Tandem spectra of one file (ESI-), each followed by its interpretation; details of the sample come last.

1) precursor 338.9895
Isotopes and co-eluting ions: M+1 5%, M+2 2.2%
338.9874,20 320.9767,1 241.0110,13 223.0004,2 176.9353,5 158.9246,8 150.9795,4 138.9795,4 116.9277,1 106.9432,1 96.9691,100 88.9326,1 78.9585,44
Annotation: C6H13O12P2-; most likely C6H14O12P2 as [M-H]-. No structure assigned. Class: Organooxygen compounds. Elutes at 2.3 min. Energy setting: 35.
Possible structures for C6H14O12P2 [M-H]- (probability): 0.30 Fosfructose, O=P(O)(O)OCC1OC(O)(COP(=O)(O)O)C(O)C1O; 0.14 1,6-di-O-phosphono-fructose, O=C(COP(=O)(O)O)C(O)C(O)C(O)COP(=O)(O)O; 0.13 Fructose 2,6-bisphosphate, O=P(O)(O)OCC1OC(CO)(OP(=O)(O)O)C(O)C1O; 0.43 not listed

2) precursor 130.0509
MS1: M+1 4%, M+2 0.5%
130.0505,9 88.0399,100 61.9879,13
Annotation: Ion formula C5H8NO3-; adduct and structure open. Elutes at 2.3 min. Energy setting: 35.

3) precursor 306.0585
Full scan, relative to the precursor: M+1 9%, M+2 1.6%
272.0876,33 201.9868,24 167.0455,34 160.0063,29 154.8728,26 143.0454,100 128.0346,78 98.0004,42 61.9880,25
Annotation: Fragment formulas: 167.0455 C7H7N2O3-, 143.0454 C5H7N2O3-, 128.0346 C5H6NO3-. Formula only (level 4): ion C9H12N3O9-; adduct uncertain. Elutes at 2.3 min. Energy setting: 35.

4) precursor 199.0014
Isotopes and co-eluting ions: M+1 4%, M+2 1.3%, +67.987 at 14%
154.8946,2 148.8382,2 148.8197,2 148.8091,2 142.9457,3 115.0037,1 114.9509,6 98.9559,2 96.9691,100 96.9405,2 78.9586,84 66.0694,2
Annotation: Assigned ions: 96.9691 H2O4P-, 78.9586 O3P-. C4H8O7P-; most likely C4H9O7P as [M-H]-. No structure assigned. Elutes at 2.4 min. Energy setting: 35.
Possible structures for C4H9O7P [M-H]- (probability): 0.49 Erythrose 4-phosphate, O=CC(O)C(O)COP(=O)(O)O; 0.06 phosphono 2,3-dihydroxybutanoate, CC(O)C(O)C(=O)OP(=O)(O)O; 0.45 not listed

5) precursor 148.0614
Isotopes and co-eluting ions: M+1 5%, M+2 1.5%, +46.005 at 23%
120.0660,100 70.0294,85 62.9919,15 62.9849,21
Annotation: Assigned ions: 120.0660 C4H10NO3-, 70.0294 C3H4NO-. Ion formula C5H10NO4-; adduct and structure open. Elutes at 2.4 min. Energy setting: 35.

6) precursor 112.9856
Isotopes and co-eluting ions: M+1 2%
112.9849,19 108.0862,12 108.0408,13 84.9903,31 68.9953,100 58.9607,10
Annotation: C2F3O2-; most likely C2HF3O2 as [M-H]-. No structure assigned. Elutes at 2.4 min. Energy setting: 35.
Possible structures for C2HF3O2 [M-H]- (probability): 0.41 Trifluoroacetic acid, O=C(O)C(F)(F)F; 0.22 2,2-difluoro-2-hydroxyacetyl fluoride, O=C(F)C(O)(F)F; 0.37 not listed

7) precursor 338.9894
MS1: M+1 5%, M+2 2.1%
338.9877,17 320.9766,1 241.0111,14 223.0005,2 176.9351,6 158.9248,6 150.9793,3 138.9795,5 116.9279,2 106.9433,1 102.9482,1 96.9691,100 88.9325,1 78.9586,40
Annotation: Fragment formulas: 241.0111 C6H10O8P-, 138.9795 C2H4O5P-, 96.9691 H2O4P-, 78.9586 O3P-. C6H13O12P2-; most likely C6H14O12P2 as [M-H]-. No structure assigned. Elutes at 2.4 min. Energy setting: 35.
Possible structures for C6H14O12P2 [M-H]- (probability): 0.30 Fosfructose, O=P(O)(O)OCC1OC(O)(COP(=O)(O)O)C(O)C1O; 0.14 1,6-di-O-phosphono-fructose, O=C(COP(=O)(O)O)C(O)C(O)C(O)COP(=O)(O)O; 0.13 Fructose 2,6-bisphosphate, O=P(O)(O)OCC1OC(CO)(OP(=O)(O)O)C(O)C1O; 0.43 not listed

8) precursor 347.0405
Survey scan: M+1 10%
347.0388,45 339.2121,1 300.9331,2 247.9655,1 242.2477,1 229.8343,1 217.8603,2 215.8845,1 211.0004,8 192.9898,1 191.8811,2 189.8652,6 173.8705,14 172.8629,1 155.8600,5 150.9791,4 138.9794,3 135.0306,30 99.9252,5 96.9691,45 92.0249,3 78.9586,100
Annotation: Assigned ions: 135.0306 C5H3N4O-, 96.9691 H2O4P-, 78.9586 O3P-. Inosine-5'-monophosphate, C10H13N4O8P, [M-H]-, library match (level 2). SMILES O=c1[nH]cnc2c1ncn2C1OC(COP(=O)(O)O)C(O)C1O. Elutes at 2.4 min. Energy setting: 35.

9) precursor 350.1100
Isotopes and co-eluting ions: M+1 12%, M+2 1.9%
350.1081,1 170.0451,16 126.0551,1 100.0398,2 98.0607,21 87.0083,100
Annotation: Main product ions: 170.0451 C7H8NO4-, 98.0607 C5H8NO-, 87.0083 C3H3O3-. C13H20NO10-; most likely C13H21NO10 as [M-H]-. No structure assigned. Elutes at 2.4 min. Energy setting: 35.
Possible structures for C13H21NO10 [M-H]- (probability): 0.47 N-Acetyl-9-O-acetylneuraminic acid, CC(=O)NC1C(O)CC(O)(C(=O)O)OC1C(O)C(O)COC(C)=O; 0.10 7-O-Acetyl-N-acetylneuraminic acid, CC(=O)NC1C(O)CC(O)(C(=O)O)OC1C(OC(C)=O)C(O)CO; 0.05 CC(=O)NC(C(O)CC(=O)C(=O)O)C(O)C(O)C(O)COC(C)=O; 0.04 CC(=O)NC1C(O)CC(O)(C(=O)O)OC1C(O)C(CO)OC(C)=O; 0.03 CC(=O)NC1C(OC(C)=O)CC(O)(C(=O)O)OC1C(O)C(O)CO; 0.31 not listed

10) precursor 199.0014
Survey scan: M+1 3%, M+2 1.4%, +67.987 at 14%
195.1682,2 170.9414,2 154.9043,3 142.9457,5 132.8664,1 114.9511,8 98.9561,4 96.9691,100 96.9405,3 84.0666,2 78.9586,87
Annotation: Assigned ions: 96.9691 H2O4P-, 78.9586 O3P-. C4H8O7P-; most likely C4H9O7P as [M-H]-. No structure assigned. Elutes at 2.5 min. Energy setting: 35.
Possible structures for C4H9O7P [M-H]- (probability): 0.49 Erythrose 4-phosphate, O=CC(O)C(O)COP(=O)(O)O; 0.06 phosphono 2,3-dihydroxybutanoate, CC(O)C(O)C(=O)OP(=O)(O)O; 0.45 not listed

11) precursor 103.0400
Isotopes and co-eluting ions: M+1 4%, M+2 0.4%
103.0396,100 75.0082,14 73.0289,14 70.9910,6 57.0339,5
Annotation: Assigned ions: 75.0082 C2H3O3-, 73.0289 C3H5O2-, 57.0339 C3H5O-. Ion formula C4H7O3-; adduct and structure open. Elutes at 2.5 min. Energy setting: 35.

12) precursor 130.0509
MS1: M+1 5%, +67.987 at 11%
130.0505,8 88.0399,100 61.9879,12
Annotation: Ion formula C5H8NO3-; adduct and structure open. Elutes at 2.5 min. Energy setting: 35.

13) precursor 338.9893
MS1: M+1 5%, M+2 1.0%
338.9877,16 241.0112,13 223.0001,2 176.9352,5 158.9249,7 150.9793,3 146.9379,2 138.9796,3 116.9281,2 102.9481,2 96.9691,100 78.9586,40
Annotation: Peaks explained: 241.0112 C6H10O8P-, 96.9691 H2O4P-, 78.9586 O3P-. C6H13O12P2-; most likely C6H14O12P2 as [M-H]-. No structure assigned. Elutes at 2.5 min. Energy setting: 35.
Possible structures for C6H14O12P2 [M-H]- (probability): 0.30 Fosfructose, O=P(O)(O)OCC1OC(O)(COP(=O)(O)O)C(O)C1O; 0.14 1,6-di-O-phosphono-fructose, O=C(COP(=O)(O)O)C(O)C(O)C(O)COP(=O)(O)O; 0.13 Fructose 2,6-bisphosphate, O=P(O)(O)OCC1OC(CO)(OP(=O)(O)O)C(O)C1O; 0.43 not listed

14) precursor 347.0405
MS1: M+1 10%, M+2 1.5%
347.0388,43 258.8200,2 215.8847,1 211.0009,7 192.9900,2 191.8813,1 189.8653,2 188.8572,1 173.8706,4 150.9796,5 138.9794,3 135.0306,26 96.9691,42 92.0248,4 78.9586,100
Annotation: Diagnostic: 96.9691 dihydrogen phosphate, 78.9586 metaphosphate. [M-H]- of Inosine-5'-monophosphate (C10H13N4O8P); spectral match. OP(=O)(O)OCC1OC(n2cnc3c(=O)[nH]cnc32)C(O)C1O No standard was run, so an isomer is possible. Elutes at 2.5 min. Energy setting: 35.

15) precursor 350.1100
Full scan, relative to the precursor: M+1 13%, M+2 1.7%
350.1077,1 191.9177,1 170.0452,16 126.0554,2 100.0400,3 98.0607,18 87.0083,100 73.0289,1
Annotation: Fragments: 170.0452 C7H8NO4-, 98.0607 C5H8NO-, 87.0083 C3H3O3-. C13H20NO10-; most likely C13H21NO10 as [M-H]-. No structure assigned. Elutes at 2.5 min. Energy setting: 35.
Possible structures for C13H21NO10 [M-H]- (probability): 0.47 N-Acetyl-9-O-acetylneuraminic acid, CC(=O)NC1C(O)CC(O)(C(=O)O)OC1C(O)C(O)COC(C)=O; 0.10 7-O-Acetyl-N-acetylneuraminic acid, CC(=O)NC1C(O)CC(O)(C(=O)O)OC1C(OC(C)=O)C(O)CO; 0.05 CC(=O)NC(C(O)CC(=O)C(=O)O)C(O)C(O)C(O)COC(C)=O; 0.04 CC(=O)NC1C(O)CC(O)(C(=O)O)OC1C(O)C(CO)OC(C)=O; 0.03 CC(=O)NC1C(OC(C)=O)CC(O)(C(=O)O)OC1C(O)C(O)CO; 0.31 not listed

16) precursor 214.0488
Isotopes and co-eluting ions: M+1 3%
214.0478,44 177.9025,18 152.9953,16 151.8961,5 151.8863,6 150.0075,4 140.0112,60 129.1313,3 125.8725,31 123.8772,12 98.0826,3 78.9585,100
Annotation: Peaks explained: 152.9953 C3H6O5P-, 140.0112 C2H7NO4P-, 78.9585 O3P-. Ion formula C5H13NO6P-; adduct and structure open. Elutes at 2.5 min. Energy setting: 35.

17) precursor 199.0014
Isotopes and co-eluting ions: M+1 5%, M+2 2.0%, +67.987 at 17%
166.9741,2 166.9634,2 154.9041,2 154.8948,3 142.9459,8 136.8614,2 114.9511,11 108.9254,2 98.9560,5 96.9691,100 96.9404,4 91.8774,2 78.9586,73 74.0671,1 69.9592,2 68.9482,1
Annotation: Fragments: 96.9691 H2O4P-, 78.9586 O3P-. C4H8O7P-; most likely C4H9O7P as [M-H]-. No structure assigned. Elutes at 2.6 min. Energy setting: 35.
Possible structures for C4H9O7P [M-H]- (probability): 0.49 Erythrose 4-phosphate, O=CC(O)C(O)COP(=O)(O)O; 0.06 phosphono 2,3-dihydroxybutanoate, CC(O)C(O)C(=O)OP(=O)(O)O; 0.45 not listed

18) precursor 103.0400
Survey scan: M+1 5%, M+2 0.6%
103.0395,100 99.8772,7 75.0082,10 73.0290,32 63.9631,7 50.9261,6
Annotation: Peaks explained: 75.0082 C2H3O3-, 73.0290 C3H5O2-. Ion formula C4H7O3-; adduct and structure open. Elutes at 2.6 min. Energy setting: 35.

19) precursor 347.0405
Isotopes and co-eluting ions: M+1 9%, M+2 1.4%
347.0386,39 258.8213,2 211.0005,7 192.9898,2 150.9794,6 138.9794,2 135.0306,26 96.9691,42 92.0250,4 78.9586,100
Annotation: Characteristic ions: 96.9691 dihydrogen phosphate, 78.9586 metaphosphate. Neutral formula C10H13N4O8P ([M-H]-); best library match Inosine-5'-monophosphate, SMILES O=c1[nH]cnc2c1ncn2C1OC(COP(=O)(O)O)C(O)C1O. Elutes at 2.6 min. Energy setting: 35.

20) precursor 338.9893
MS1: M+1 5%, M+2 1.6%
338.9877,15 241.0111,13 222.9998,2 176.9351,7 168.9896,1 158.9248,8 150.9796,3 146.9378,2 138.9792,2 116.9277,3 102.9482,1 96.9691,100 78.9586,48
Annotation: C6H13O12P2-; most likely C6H14O12P2 as [M-H]-. No structure assigned. Class: Organooxygen compounds. Elutes at 2.6 min. Energy setting: 35.
Possible structures for C6H14O12P2 [M-H]- (probability): 0.30 Fosfructose, O=P(O)(O)OCC1OC(O)(COP(=O)(O)O)C(O)C1O; 0.14 1,6-di-O-phosphono-fructose, O=C(COP(=O)(O)O)C(O)C(O)C(O)COP(=O)(O)O; 0.13 Fructose 2,6-bisphosphate, O=P(O)(O)OCC1OC(CO)(OP(=O)(O)O)C(O)C1O; 0.43 not listed

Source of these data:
Organism or sample type: Homo sapiens
MS platform: Thermo Fusion Tribrid Orbitrap
Study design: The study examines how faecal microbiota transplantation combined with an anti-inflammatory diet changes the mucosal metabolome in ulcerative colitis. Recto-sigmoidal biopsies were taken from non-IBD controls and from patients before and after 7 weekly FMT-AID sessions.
This injection: material: colon biopsy; clinical group: non-IBD control; treatment: none (non-IBD control); sample source: Biopsy; chromatography: Reversed phase; ACQUITY UPLC CSH C18 (100 x 1 mm, 1.7 um)
Project: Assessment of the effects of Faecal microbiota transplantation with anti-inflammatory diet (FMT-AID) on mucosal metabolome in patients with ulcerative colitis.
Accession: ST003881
